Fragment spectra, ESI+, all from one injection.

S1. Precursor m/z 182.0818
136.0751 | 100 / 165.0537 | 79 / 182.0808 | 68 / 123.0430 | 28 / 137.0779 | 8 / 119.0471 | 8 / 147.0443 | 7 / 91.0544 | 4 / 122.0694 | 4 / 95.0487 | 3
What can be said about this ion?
[M+H]+ of Tyrosine (C9H11NO3); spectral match. NC(Cc1ccc(O)cc1)C(=O)O Regioisomers cannot be ruled out by MS2. Compound class: Organic acids and derivatives / Carboxylic acids and derivatives. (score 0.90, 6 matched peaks). Eluted at 0.6 min.

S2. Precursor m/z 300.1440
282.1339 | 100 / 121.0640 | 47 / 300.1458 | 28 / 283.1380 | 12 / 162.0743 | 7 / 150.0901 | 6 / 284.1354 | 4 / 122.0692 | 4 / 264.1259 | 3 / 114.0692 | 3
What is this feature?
Fragment formulas: 282.1339 C14H20NO5+, 150.0901 C9H12NO+, 121.0640 C8H9O+. Likely formula C14H21NO6 ([M+H]+, ion C14H22NO6+). Eluted at 0.8 min.
Ranked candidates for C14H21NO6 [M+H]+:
Oc1ccc(CCNCC2(O)OCC(O)C(O)C2O)cc1 (in silico): 0.06
OCC1OC(O)(CNCCc2ccc(O)cc2)C(O)C1O (in silico): 0.05
none of these: 0.89

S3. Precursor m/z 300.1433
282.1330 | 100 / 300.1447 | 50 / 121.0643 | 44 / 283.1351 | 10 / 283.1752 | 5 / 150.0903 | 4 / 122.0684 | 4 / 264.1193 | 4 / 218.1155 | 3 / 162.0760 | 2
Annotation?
Assigned ions: 282.1330 C14H20NO5+, 150.0903 C9H12NO+, 121.0643 C8H9O+. Likely formula C14H21NO6 ([M+H]+, ion C14H22NO6+). Eluted at 0.8 min.
Ranked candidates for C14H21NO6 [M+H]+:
Oc1ccc(CCNCC2(O)OCC(O)C(O)C2O)cc1 (in silico): 0.06
OCC1OC(O)(CNCCc2ccc(O)cc2)C(O)C1O (in silico): 0.05
none of these: 0.89

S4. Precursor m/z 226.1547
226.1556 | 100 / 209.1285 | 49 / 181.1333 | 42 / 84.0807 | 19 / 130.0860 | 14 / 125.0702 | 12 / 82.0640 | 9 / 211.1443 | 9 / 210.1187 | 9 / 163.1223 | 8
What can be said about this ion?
Fragments: 209.1285 C11H17N2O2+, 181.1333 C10H17N2O+, 130.0860 C6H12NO2+, 84.0807 C5H10N+. Best ion formula, uncertain: C11H20N3O2+. Likely class: Carboxylic acids and derivatives. Eluted at 0.9 min.

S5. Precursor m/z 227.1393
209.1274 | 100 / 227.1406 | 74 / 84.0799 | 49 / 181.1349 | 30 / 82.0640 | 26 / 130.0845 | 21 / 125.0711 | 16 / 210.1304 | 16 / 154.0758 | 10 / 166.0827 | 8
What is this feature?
Fragment formulas: 209.1274 C11H17N2O2+, 125.0711 C6H9N2O+, 84.0799 C5H10N+, 82.0640 C5H8N+. Ion formula C11H19N2O3+; adduct and structure open. Eluted at 1.1 min.
Ranked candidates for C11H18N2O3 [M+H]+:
N6-(1-Methylcycloprop-2-enecarboxamido)lysine (CpK), CC1(C(=O)NCCCCC(N)C(=O)O)C=C1: 0.14
Cyclo-(L-Pro-4-OH-Leu), CC(C)(O)CC1NC(=O)C2CCCN2C1=O: 0.08
none of these: 0.78

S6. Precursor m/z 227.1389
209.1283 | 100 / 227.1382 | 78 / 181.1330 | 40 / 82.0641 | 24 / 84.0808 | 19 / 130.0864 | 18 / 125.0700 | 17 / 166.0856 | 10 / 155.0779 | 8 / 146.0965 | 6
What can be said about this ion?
Assigned ions: 209.1283 C11H17N2O2+, 181.1330 C10H17N2O+, 82.0641 C5H8N+. Likely formula C11H18N2O3 ([M+H]+, ion C11H19N2O3+). Eluted at 1.1 min.

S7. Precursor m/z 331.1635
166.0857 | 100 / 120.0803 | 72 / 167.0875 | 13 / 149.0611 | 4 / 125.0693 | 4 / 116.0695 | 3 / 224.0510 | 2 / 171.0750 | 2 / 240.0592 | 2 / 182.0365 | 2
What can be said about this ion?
Assigned ions: 166.0857 C9H12NO2+, 120.0803 C8H10N+. Ion formula C18H23N2O4+; adduct and structure open. Likely class: Carboxylic acids and derivatives. Eluted at 1.1 min.

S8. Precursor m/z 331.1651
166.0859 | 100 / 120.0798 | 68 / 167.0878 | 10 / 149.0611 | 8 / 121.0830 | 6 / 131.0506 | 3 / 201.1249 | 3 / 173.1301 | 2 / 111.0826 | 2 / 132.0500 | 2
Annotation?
Fragments: 166.0859 C9H12NO2+, 120.0798 C8H10N+. Level 2: Phenylalanine | C9H11NO2 | [2M+H]+ | NC(Cc1ccccc1)C(=O)O. Class: Carboxylic acids and derivatives. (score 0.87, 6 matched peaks). Eluted at 1.2 min.

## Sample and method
Sample origin: Homo sapiens
Instrument: maXis
Preparation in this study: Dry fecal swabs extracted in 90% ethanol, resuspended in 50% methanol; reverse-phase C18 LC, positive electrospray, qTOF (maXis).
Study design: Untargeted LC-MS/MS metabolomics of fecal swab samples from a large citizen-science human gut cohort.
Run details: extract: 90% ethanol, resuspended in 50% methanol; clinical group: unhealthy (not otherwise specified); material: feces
Study: AmericanGut3K dataset
Repository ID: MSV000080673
